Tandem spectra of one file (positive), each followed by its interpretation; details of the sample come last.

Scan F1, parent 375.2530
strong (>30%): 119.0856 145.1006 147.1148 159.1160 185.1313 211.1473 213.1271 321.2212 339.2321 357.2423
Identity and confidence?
Composition C23H35O4+; not identified further. Class: Steroids and steroid derivatives. It comes off at 265 s.

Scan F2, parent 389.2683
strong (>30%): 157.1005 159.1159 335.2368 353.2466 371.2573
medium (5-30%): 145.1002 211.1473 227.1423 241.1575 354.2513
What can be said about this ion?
[M+H-2H2O]+, C24H40O6, CC(CCC(=O)O)C1CCC2C3C(O)C(O)C4CC(O)CCC4(C)C3CC(O)C12C, 3alpha,6beta,7beta,12alpha-Tetrahydroxy-5beta-cholan-24-oic Acid [level 2]. It comes off at 268 s.

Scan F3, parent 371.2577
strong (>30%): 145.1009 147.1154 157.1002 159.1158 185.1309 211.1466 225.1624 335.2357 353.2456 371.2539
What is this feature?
Composition C24H35O3+; not identified further. Class: Steroids and steroid derivatives. It comes off at 268 s.

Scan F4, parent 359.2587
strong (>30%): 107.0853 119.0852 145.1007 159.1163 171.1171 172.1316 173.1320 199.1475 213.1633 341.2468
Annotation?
Composition C23H35O3+; not identified further. It comes off at 269 s.
Chance of each structure: Norcholic acid, CC(CC(=O)O)C1CCC2C3C(O)CC4CC(O)CCC4(C)C3CC(O)C12C as [M+H-2H2O]+: 0.10 | Noravicholic acid, CC(CC(=O)O)C1C(O)CC2C3C(O)CC4CC(O)CCC4(C)C3CCC21C as [M+H-2H2O]+: 0.07 | CC(CC(=O)O)C1CCC2C3C=CC4CC(O)CCC4(C)C3CC(O)C12C as [M+H-H2O]+: 0.03 | something else: 0.80

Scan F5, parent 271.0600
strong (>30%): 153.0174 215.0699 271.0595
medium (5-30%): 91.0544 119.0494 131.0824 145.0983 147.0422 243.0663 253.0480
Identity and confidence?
Composition C15H11O5+; not identified further. It comes off at 272 s.

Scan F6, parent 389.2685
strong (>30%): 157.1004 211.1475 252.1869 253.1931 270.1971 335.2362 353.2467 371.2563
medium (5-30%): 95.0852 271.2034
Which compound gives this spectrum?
Composition C24H37O4+; not identified further. It comes off at 273 s.

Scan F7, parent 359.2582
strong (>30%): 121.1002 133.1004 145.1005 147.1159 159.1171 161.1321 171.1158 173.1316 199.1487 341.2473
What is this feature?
Composition C23H35O3+; not identified further. It comes off at 276 s.

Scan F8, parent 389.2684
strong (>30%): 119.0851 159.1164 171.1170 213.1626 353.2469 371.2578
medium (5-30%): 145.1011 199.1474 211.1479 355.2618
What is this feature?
Composition C24H37O4+; not identified further. Class: Steroids and steroid derivatives. It comes off at 283 s.

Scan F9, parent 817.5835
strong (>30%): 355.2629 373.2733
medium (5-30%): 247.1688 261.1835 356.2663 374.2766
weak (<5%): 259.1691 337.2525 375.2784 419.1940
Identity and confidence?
Composition C48H81O10+; not identified further. It comes off at 290 s.
Chance of each structure for C24H40O5 [2M+H]+: cholic acid, CC(CCC(=O)O)C1CCC2C3C(O)CC4CC(O)CCC4(C)C3CC(O)C12C: 0.30 | 1,3,12-Trihydroxycholan-24-oic acid, CC(CCC(=O)O)C1CCC2C3CCC4CC(O)CC(O)C4(C)C3CC(O)C12C: 0.04 | 3alpha,11beta,12beta-Trihydroxy-5beta-cholan-24-oic Acid, CC(CCC(=O)O)C1CCC2C3CCC4CC(O)CCC4(C)C3C(O)C(O)C12C: 0.04 | 6a,12a-Dihydroxylithocholic acid, CC(CCC(=O)O)C1CCC2C3CC(O)C4CC(O)CCC4(C)C3CC(O)C12C: 0.03 | 3a,4b,12a-Trihydroxy-5b-cholanoic acid, CC(CCC(=O)O)C1CCC2C3CCC4C(O)C(O)CCC4(C)C3CC(O)C12C: 0.03 | something else: 0.56

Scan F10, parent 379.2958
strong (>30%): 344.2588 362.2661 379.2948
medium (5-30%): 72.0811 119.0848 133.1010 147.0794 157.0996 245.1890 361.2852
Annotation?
Composition C22H39N2O3+; not identified further. It comes off at 293 s.

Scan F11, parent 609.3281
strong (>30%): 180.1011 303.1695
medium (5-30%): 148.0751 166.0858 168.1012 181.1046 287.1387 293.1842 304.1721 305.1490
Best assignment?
C33H45N4O7+; most likely C33H44N4O7 as [M+H]+. No structure assigned. It comes off at 295 s.
Chance of each structure for C33H44N4O7 [M+H]+: CCC1=C(C)C(Cc2[nH]c(Cc3[nH]c(CC4NC(=O)C(C)=C4CCO)c(C)c3CCC(=O)O)c(CCC(=O)O)c2C)NC1=O: 0.15 | something else: 0.85

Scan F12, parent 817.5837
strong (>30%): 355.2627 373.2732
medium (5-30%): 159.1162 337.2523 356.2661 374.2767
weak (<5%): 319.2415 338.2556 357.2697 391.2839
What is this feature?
Composition C48H81O10+; not identified further. Class: Steroids and steroid derivatives. It comes off at 296 s.
Chance of each structure for C24H40O5 [2M+H]+: cholic acid, CC(CCC(=O)O)C1CCC2C3C(O)CC4CC(O)CCC4(C)C3CC(O)C12C: 0.30 | something else: 0.70

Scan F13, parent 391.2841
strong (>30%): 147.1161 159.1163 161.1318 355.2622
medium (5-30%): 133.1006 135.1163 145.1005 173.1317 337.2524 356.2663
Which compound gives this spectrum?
C24H39O4+; most likely C24H38O4 as [M+H]+. No structure assigned. It comes off at 296 s.
Chance of each structure: CC(CCC(=O)O)C1CCC2C3CC(=O)C4CC(O)CCC4(C)C3CCC12C as [M+H]+: 0.16 | 3beta,7beta-Dihydroxychol-5-en-24-oic Acid, CC(CCC(=O)O)C1CCC2C3C(O)C=C4CC(O)CCC4(C)C3CCC12C as [M+H]+: 0.06 | Muricholic acid, CC(CCC(=O)O)C1CCC2C3C(O)C(O)C4CC(O)CCC4(C)C3CCC12C as [M+H-H2O]+: 0.04 | 12alpha-hydroxy-3-oxo-5beta-cholan-24-oate, CC(CCC(=O)O)C1CCC2C3CCC4CC(=O)CCC4(C)C3CC(O)C12C as [M+H]+: 0.04 | something else: 0.70

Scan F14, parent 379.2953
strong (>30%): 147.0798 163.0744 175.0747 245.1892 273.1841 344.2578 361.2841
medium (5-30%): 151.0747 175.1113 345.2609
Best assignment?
C22H39N2O3+; most likely C22H38N2O3 as [M+H]+. No structure assigned. It comes off at 297 s.

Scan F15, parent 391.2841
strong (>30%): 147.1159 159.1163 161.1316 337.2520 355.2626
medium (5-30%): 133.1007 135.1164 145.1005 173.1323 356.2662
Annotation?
C24H39O4+; most likely C24H38O4 as [M+H]+. No structure assigned. It comes off at 298 s.
Chance of each structure: CC(CCC(=O)O)C1CCC2C3CC(=O)C4CC(O)CCC4(C)C3CCC12C as [M+H]+: 0.16 | 3beta,7beta-Dihydroxychol-5-en-24-oic Acid, CC(CCC(=O)O)C1CCC2C3C(O)C=C4CC(O)CCC4(C)C3CCC12C as [M+H]+: 0.06 | Muricholic acid, CC(CCC(=O)O)C1CCC2C3C(O)C(O)C4CC(O)CCC4(C)C3CCC12C as [M+H-H2O]+: 0.04 | 12alpha-hydroxy-3-oxo-5beta-cholan-24-oate, CC(CCC(=O)O)C1CCC2C3CCC4CC(=O)CCC4(C)C3CC(O)C12C as [M+H]+: 0.04 | something else: 0.70

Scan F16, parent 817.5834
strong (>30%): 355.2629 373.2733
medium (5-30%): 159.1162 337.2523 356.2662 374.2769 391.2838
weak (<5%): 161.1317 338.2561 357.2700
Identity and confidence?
Composition C48H81O10+; not identified further. It comes off at 298 s.
Chance of each structure for C24H40O5 [2M+H]+: cholic acid, CC(CCC(=O)O)C1CCC2C3C(O)CC4CC(O)CCC4(C)C3CC(O)C12C: 0.30 | something else: 0.70

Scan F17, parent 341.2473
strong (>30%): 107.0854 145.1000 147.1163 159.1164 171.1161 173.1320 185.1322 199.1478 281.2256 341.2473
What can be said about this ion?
Composition C23H33O2+; not identified further. It comes off at 299 s.

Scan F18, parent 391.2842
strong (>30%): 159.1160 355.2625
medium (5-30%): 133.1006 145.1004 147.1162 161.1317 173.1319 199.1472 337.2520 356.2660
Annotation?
Composition C24H39O4+; not identified further. Class: Steroids and steroid derivatives. It comes off at 305 s.

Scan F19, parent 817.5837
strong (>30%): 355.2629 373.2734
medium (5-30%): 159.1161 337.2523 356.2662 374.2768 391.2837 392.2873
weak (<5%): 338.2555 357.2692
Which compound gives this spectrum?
Composition C48H81O10+; not identified further. Class: Steroids and steroid derivatives. It comes off at 306 s.
Chance of each structure for C24H40O5 [2M+H]+: cholic acid, CC(CCC(=O)O)C1CCC2C3C(O)CC4CC(O)CCC4(C)C3CC(O)C12C: 0.30 | something else: 0.70

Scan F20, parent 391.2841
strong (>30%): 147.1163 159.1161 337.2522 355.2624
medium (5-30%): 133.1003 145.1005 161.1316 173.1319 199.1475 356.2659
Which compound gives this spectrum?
Composition C24H39O4+; not identified further. Class: Steroids and steroid derivatives. It comes off at 307 s.

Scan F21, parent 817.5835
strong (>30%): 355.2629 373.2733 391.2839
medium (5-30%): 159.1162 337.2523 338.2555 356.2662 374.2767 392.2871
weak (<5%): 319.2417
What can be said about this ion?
Composition C48H81O10+; not identified further. Class: Steroids and steroid derivatives. It comes off at 307 s.

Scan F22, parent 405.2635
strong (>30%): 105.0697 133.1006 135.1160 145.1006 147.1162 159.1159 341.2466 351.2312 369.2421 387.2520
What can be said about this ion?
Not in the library, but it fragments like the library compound (COC(=O)CCC(C)C1CCC2C3C(=O)C(O)C4CC(O)CCC4(C)C3CCC12C) offset by -16.0313 = -CH4. (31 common, 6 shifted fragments) Ion C24H37O5+, neutral C24H36O5. Treat the relationship as a lead only. It comes off at 312 s.

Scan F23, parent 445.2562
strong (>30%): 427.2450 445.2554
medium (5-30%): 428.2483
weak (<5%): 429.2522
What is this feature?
C24H38NaO6+; most likely C24H38O6 as [M+Na]+. No structure assigned. It comes off at 312 s.

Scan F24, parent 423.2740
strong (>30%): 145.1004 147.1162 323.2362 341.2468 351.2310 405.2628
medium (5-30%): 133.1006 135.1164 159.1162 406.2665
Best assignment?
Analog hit: 12-Ketolithocholic acid | CC(CCC(=O)O)C1CCC2C3CCC4CC(O)CCC4(C)C3CC(=O)C12C | [M+H]+ | delta +31.9898 | +O2. 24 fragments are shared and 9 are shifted. Ion C24H39O6+, neutral C24H38O6. The formula is firmer than the structure. It comes off at 313 s.

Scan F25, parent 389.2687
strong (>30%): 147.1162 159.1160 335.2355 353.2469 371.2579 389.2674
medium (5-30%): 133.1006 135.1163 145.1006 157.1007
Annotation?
Composition C24H37O4+; not identified further. It comes off at 316 s.

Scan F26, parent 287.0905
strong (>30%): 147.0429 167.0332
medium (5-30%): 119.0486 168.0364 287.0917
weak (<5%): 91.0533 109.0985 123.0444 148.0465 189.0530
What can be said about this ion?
Putatively Sakuranetin (C16H14O5, [M+H]+): COc1cc(O)c2c(c1)OC(c1ccc(O)cc1)CC2=O Regioisomers cannot be ruled out by MS2. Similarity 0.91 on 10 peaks. It comes off at 319 s.

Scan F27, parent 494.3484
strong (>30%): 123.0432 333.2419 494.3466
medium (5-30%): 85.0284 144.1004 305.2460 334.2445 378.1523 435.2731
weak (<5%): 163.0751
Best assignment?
acylcarnitine; CAR 21:4;O2; C28H47NO6; [M+H]+. It comes off at 337 s.

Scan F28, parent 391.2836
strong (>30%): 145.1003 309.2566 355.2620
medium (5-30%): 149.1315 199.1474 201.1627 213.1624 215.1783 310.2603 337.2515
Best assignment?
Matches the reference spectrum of 12-Ketolithocholic acid. Formula C24H38O4, ion [M+H]+, structure C1CC2(C)C(CCC3C2CC(=O)C2(C)C(C(C)CCC(=O)O)CCC32)CC1O. It comes off at 346 s.

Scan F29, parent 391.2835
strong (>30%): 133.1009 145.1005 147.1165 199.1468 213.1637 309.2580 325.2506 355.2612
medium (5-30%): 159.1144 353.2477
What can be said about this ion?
Tentative: 12-Ketolithocholic acid (C24H38O4, [M+H]+), C1CC2C(CC(=O)C3(C)C(C(C)CCC(=O)O)CCC23)C2(C)CCC(O)CC12, or a close isomer. It comes off at 349 s.

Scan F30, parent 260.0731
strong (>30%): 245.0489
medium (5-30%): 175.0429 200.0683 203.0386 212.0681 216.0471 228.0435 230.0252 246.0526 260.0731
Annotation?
Composition C14H14NO2S+; not identified further. It comes off at 359 s.

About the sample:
Species: Mus musculus
Mass spectrometer: maXis
Preparation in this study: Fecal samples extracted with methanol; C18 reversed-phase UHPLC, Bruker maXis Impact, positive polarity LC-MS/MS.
Material: feces
Extract: methanol
Method: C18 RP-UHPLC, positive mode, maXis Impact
Dataset: SEED Mouse Fecal
